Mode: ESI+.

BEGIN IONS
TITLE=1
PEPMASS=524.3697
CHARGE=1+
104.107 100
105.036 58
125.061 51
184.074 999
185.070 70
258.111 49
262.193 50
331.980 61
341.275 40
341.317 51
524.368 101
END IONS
LPC 18:0, C26H54NO7P, [M+H]+; lysophosphatidylcholine by its class-specific fragments. Branching and the place of the chain on the backbone are not determined. Elutes at 395 s.
Assigned peaks: 524.368 = precursor | 184.074 = C5H15NO4P+ | 125.061 = C7H9O2+ | 104.107 = C5H14NO+

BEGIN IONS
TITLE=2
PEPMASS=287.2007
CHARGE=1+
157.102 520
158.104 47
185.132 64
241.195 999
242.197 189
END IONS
Ion formula probably C19H27O2+. (p = 0.61). Elutes at 401 s.
Assigned peaks: 241.195 = C18H25+ | 185.132 = C14H17+ | 157.102 = C12H13+

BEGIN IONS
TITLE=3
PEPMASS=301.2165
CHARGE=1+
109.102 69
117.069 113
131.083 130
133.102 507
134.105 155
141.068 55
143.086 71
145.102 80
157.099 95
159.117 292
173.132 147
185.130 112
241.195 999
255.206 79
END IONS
Composition C20H29O2+; not identified further. (p = 1.00). Elutes at 400 s.
Assigned peaks: 241.195 = C18H25+ | 173.132 = C13H17+ | 159.117 = C12H15+ | 145.102 = C11H13+ | 143.086 = C11H11+ | 141.068 = C11H9+ | 133.102 = C10H13+ | 117.069 = C9H9+ | 109.102 = C8H13+

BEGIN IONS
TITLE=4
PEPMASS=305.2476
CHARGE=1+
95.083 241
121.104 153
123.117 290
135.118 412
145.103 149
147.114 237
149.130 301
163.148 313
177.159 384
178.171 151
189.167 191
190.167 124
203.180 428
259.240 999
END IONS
Composition C20H33O2+; not identified further. (p = 1.00). Elutes at 451 s.
Assigned peaks: 259.240 = C19H31+ | 203.180 = C15H23+ | 163.148 = C12H19+ | 135.118 = C10H15+ | 123.117 = C9H15+

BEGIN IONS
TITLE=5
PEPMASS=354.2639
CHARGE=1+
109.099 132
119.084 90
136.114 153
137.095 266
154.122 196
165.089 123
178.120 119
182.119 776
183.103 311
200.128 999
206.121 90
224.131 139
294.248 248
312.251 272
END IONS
Composition C20H36NO4+; not identified further. (p = 1.00). Elutes at 368 s.
Assigned peaks: 312.251 = C18H34NO3+ | 200.128 = C10H18NO3+ | 183.103 = C10H15O3+ | 182.119 = C10H16NO2+ | 154.122 = C9H16NO+ | 137.095 = C9H13O+

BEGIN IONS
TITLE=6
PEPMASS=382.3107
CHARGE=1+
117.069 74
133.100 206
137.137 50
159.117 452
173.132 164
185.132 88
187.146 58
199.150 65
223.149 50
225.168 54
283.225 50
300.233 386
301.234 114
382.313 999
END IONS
C26H40NO+; most likely C26H39NO as [M+H]+. No structure assigned. Likely class: Prenol lipids. (p = 0.93). Elutes at 453 s.
Assigned peaks: 382.313 = precursor | 300.233 = C20H30NO+ | 223.149 = C17H19+ | 185.132 = C14H17+ | 173.132 = C13H17+ | 159.117 = C12H15+ | 133.100 = C10H13+ | 117.069 = C9H9+
Structure candidates for C26H39NO [M+H]+, most likely first: CC(C)c1ccc2c(c1)CCC1C(C)(C(=O)NC3CCCCC3)CCCC21C: 48% | C=C1CC23CCC4C(C)(C(=O)NC5CCCCC5)CCCC4(C)C2=CCC1C3: 12% | other: 40%

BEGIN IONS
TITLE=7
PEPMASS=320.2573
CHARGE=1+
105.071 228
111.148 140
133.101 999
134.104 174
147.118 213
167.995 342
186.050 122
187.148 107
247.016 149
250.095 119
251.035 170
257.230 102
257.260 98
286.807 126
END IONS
Composition C20H34NO2+; not identified further. (p = 0.99). Elutes at 421 s.
Assigned peaks: 187.148 = C14H19+ | 147.118 = C11H15+ | 133.101 = C10H13+ | 105.071 = C8H9+

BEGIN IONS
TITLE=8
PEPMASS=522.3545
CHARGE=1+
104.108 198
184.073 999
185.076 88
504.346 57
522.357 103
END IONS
Fragments are those of a lysophosphatidylcholine. Mass fits LPC 18:1, C26H52NO7P, as [M+H]+. Elutes at 370 s.
Assigned peaks: 522.357 = precursor | 504.346 = C26H51NO6P+ | 184.073 = C5H15NO4P+ | 104.108 = C5H14NO+

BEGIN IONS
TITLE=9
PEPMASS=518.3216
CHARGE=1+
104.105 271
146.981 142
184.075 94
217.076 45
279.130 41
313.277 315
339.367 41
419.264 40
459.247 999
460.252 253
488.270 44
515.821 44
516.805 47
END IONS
Lipid LPC 16:0 (C24H50NO7P, [M+Na]+); chains and positions are not fixed. (p = 0.92). Elutes at 361 s.
Assigned peaks: 459.247 = C21H41NaO7P+ | 146.981 = C2H5NaO4P+

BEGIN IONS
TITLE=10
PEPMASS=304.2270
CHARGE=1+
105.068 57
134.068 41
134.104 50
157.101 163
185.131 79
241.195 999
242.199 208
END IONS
Composition C19H30NO2+; not identified further. (p = 0.94). Elutes at 401 s.
Assigned peaks: 241.195 = C18H25+ | 185.131 = C14H17+ | 157.101 = C12H13+

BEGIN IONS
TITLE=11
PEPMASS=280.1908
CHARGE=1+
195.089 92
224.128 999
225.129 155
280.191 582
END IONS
C16H26NO3+; most likely C16H25NO3 as [M+H]+. No structure assigned. (p = 0.96). Elutes at 360 s.
Assigned peaks: 280.191 = precursor | 224.128 = C12H18NO3+

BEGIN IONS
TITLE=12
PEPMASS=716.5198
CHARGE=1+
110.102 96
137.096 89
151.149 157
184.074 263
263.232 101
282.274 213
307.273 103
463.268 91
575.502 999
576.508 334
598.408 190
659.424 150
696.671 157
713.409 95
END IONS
Composition C39H75NO8P+; not identified further. (p = 0.99). Elutes at 466 s.
Assigned peaks: 575.502 = C37H67O4+ | 151.149 = C11H19+ | 137.096 = C9H13O+

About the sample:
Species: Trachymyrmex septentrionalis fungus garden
MS platform: maXis
Study design: Fungus garden extracts from Trachymyrmex septentrionalis ant colonies were profiled by LC-MS/MS to test an ion identity networking workflow. The design is observational across colonies, with methanol blanks and a standard mix.
Latitude and longitude as deposited: 33.08 N, 81.77 W
Method: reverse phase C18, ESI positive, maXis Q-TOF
Extract: dichloromethane-methanol 2:1
Material: fungus garden
Title: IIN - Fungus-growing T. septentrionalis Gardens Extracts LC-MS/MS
